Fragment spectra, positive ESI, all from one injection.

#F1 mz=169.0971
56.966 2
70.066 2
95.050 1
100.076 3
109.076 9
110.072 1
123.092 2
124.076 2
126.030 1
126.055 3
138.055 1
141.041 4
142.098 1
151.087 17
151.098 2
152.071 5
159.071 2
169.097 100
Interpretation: Composition C8H13N2O2+; not identified further. tR 0.4 min.
Fragment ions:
169.097 = C8H13N2O2+ precursor
152.071 = C8H10NO2+ (loss of NH3)
151.087 = C8H11N2O+ (loss of H2O)
138.055 = C7H8NO2+ (loss of CH5N)
126.055 = C6H8NO2+ (loss of C2H5N)
124.076 = C7H10NO+ (loss of CH3NO)
123.092 = C7H11N2+ (loss of CH2O2)
109.076 = C6H9N2+ (loss of C2H4O2)
100.076 = C5H10NO+ (loss of C3H3NO)
95.050 = C6H7O+ (loss of C2H6N2O)
70.066 = C4H8N+ (loss of C4H5NO2)

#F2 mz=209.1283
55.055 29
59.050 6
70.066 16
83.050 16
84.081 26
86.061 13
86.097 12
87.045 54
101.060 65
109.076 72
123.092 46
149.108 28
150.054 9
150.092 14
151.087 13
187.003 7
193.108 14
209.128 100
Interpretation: Composition C11H17N2O2+; not identified further. tR 0.4 min.
Fragment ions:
209.128 = C11H17N2O2+ precursor
151.087 = C8H11N2O+ (loss of C3H6O)
150.092 = C9H12NO+ (loss of C2H5NO)
150.054 = C8H8NO2+ (loss of C3H9N)
149.108 = C9H13N2+ (loss of C2H4O2)
123.092 = C7H11N2+ (loss of C4H6O2)
109.076 = C6H9N2+
101.060 = C5H9O2+
87.045 = C4H7O2+
86.097 = C5H12N+
86.061 = C4H8NO+
84.081 = C5H10N+
83.050 = C5H7O+
70.066 = C4H8N+
59.050 = C3H7O+
55.055 = C4H7+

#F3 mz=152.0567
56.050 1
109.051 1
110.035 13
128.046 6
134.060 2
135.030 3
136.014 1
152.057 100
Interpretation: Composition C5H6N5O+; not identified further. Class: Imidazopyrimidines. tR 0.4 min.
Fragment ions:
152.057 = C5H6N5O+ precursor
135.030 = C5H3N4O+ (loss of NH3)
110.035 = C4H4N3O+ (loss of CH2N2)
109.051 = C4H5N4+ (loss of HNCO)

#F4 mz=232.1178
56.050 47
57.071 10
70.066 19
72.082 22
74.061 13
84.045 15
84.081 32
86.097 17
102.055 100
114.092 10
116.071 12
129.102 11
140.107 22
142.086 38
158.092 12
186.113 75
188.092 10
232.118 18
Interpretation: Ion C10H18NO5+, likely [M+H]+ of C10H17NO5; structure open. Class: Carboxylic acids and derivatives. tR 0.5 min.
Candidates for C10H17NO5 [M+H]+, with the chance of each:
6% CCC(C)C(=O)C(=O)NC(C(=O)O)C(C)O (in silico)
4% CC(C)CC(=O)C(=O)NC(C(=O)O)C(C)O (in silico)
90% something else
Fragment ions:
232.118 = C10H18NO5+ precursor
188.092 = C8H14NO4+ (loss of C2H4O)
186.113 = C9H16NO3+ (loss of CH2O2)
142.086 = C7H12NO2+ (loss of C3H6O3)
140.107 = C8H14NO+ (loss of C2H4O4)
116.071 = C5H10NO2+
114.092 = C6H12NO+
102.055 = C4H8NO2+
86.097 = C5H12N+
84.081 = C5H10N+
84.045 = C4H6NO+
74.061 = C3H8NO+
72.082 = C4H10N+
70.066 = C4H8N+
57.071 = C4H9+
56.050 = C3H6N+

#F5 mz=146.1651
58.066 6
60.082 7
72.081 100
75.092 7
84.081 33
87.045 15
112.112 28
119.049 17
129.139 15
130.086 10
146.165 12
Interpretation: Level 2: spermidine | C7H19N3 | [M+H]+ | NCCCCNCCCN. tR 0.4 min.
Fragment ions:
146.165 = C7H20N3+ precursor
129.139 = C7H17N2+ (loss of NH3)
75.092 = C3H11N2+ (loss of C4H9N)
72.081 = C4H10N+ from *CCCCN
58.066 = C3H8N+ (loss of C4H12N2)

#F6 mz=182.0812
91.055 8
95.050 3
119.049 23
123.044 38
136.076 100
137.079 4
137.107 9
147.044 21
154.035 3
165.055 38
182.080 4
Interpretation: Level 2: Tyrosine | C9H11NO3 | [M+H]+ | NC(Cc1ccc(O)cc1)C(=O)O. tR 0.3 min.
Fragment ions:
182.080 = C9H12NO3+ precursor
165.055 = C9H9O3+ (loss of NH3)
147.044 = C9H7O2+ (loss of H2O + NH3)
136.076 = C8H10NO+ (loss of CH2O2)
123.044 = C7H7O2+ (loss of C2H5NO)
119.049 = C8H7O+ (loss of CH5NO2)
95.050 = C6H7O+ (loss of C3H5NO2)
91.055 = C7H7+ (loss of C2H5NO3)

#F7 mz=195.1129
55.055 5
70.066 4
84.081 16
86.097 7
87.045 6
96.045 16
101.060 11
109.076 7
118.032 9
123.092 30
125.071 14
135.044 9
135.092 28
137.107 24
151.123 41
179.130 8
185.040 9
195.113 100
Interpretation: Composition C10H15N2O2+; not identified further. tR 0.4 min.
Fragment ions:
195.113 = C10H15N2O2+ precursor
151.123 = C9H15N2+ (loss of CO2)
137.107 = C8H13N2+ (loss of C2H2O2)
135.092 = C8H11N2+ (loss of C2H4O2)
135.044 = C8H7O2+ (loss of C2H8N2)
125.071 = C6H9N2O+ (loss of C4H6O)
123.092 = C7H11N2+ (loss of C3H4O2)
109.076 = C6H9N2+ (loss of C4H6O2)
101.060 = C5H9O2+ (loss of C5H6N2)
96.045 = C5H6NO+ (loss of C5H9NO)
87.045 = C4H7O2+
86.097 = C5H12N+
84.081 = C5H10N+
70.066 = C4H8N+
55.055 = C4H7+

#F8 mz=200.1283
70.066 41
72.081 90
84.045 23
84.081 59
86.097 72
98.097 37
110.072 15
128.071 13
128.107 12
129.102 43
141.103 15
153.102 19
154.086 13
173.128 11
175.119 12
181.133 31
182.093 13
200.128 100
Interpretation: Composition C10H18NO3+; not identified further. tR 0.4 min.
Fragment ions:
200.128 = C10H18NO3+ precursor
154.086 = C8H12NO2+ (loss of C2H6O)
128.107 = C7H14NO+ (loss of C3H4O2)
128.071 = C6H10NO2+ (loss of C4H8O)
98.097 = C6H12N+
86.097 = C5H12N+
84.081 = C5H10N+
84.045 = C4H6NO+
72.081 = C4H10N+
70.066 = C4H8N+

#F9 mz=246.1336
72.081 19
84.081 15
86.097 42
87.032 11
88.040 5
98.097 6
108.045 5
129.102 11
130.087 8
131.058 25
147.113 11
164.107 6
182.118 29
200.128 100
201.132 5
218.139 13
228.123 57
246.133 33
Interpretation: Composition C11H20NO5+; not identified further. Class: Carboxylic acids and derivatives. tR 0.4 min.
Fragment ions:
246.133 = C11H20NO5+ precursor
228.123 = C11H18NO4+ (loss of H2O)
218.139 = C10H20NO4+ (loss of CO)
200.128 = C10H18NO3+ (loss of CH2O2)
182.118 = C10H16NO2+ (loss of CH2O2 + H2O)
164.107 = C10H14NO+ (loss of CH6O4)
130.087 = C6H12NO2+
108.045 = C6H6NO+
98.097 = C6H12N+
88.040 = C3H6NO2+
86.097 = C5H12N+
84.081 = C5H10N+
72.081 = C4H10N+

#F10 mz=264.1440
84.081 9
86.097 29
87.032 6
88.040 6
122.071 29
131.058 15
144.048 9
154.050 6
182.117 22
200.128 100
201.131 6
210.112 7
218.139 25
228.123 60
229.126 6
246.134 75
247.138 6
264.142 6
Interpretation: Ion C11H22NO6+, likely [M+H]+ of C11H21NO6; structure open. Class: Carboxylic acids and derivatives. tR 0.4 min.
Candidates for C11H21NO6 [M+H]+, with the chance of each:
19% CC(C)CC(NCC(=O)C(O)C(O)CO)C(=O)O
6% CC(C)CC(NCC1(O)OCC(O)C1O)C(=O)O (in silico)
75% something else
Fragment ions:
264.142 = C11H22NO6+ precursor
246.134 = C11H20NO5+ (loss of H2O)
228.123 = C11H18NO4+ (loss of 2 H2O)
218.139 = C10H20NO4+ (loss of CH2O2)
210.112 = C11H16NO3+ (loss of 3 H2O)
200.128 = C10H18NO3+ (loss of CH2O2 + H2O)
182.117 = C10H16NO2+ (loss of CH6O4)
88.040 = C3H6NO2+
86.097 = C5H12N+
84.081 = C5H10N+

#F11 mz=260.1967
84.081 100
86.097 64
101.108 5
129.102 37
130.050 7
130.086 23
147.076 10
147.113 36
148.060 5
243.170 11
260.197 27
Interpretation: [M+H]+ of C12H25N3O3: H-Lys-Leu-OH, CC(C)CC(NC(=O)C(N)CCCCN)C(=O)O, or an isomer much like it. Class: Carboxylic acids and derivatives. tR 0.4 min.
Candidates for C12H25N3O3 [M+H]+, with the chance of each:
41% H-Lys-Leu-OH, CC(C)CC(NC(=O)C(N)CCCCN)C(=O)O
4% Lysyl-Isoleucine, CCC(C)C(NC(=O)C(N)CCCCN)C(=O)O
55% something else
Fragment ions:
260.197 = C12H26N3O3+ precursor
243.170 = C12H23N2O3+ (loss of NH3)
147.113 = C6H15N2O2+
147.076 = C5H11N2O3+
130.086 = C6H12NO2+
130.050 = C5H8NO3+
129.102 = C6H13N2O+
101.108 = C5H13N2+
86.097 = C5H12N+
84.081 = C5H10N+

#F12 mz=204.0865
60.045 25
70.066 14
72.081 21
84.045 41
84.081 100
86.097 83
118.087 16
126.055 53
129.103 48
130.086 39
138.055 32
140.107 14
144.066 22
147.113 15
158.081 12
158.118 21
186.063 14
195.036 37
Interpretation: Composition C8H14NO5+; not identified further. tR 0.4 min.
Fragment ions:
158.081 = C7H12NO3+ (loss of CH2O2)
144.066 = C6H10NO3+ (loss of C2H4O2)
138.055 = C7H8NO2+ (loss of CH6O3)
130.086 = C6H12NO2+ (loss of C2H2O3)
126.055 = C6H8NO2+ (loss of C2H6O3)
118.087 = C5H12NO2+ (loss of C3H2O3)
86.097 = C5H12N+
84.081 = C5H10N+
84.045 = C4H6NO+
72.081 = C4H10N+
70.066 = C4H8N+
60.045 = C2H6NO+

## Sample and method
Sample origin: Rattus norvegicus
Mass spectrometer: Q Exactive
Extract: methanol-water methanol-water (1:1)
Material: feces
Treatment: control diet
Strain: Sprague Dawley
Latitude and longitude as deposited: 42.06 N, 87.67 W
Method: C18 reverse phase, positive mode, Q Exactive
Time: time point 3
Sleep: ad libitum
Study: ONR Primary - Stool and Plasma
Keywords: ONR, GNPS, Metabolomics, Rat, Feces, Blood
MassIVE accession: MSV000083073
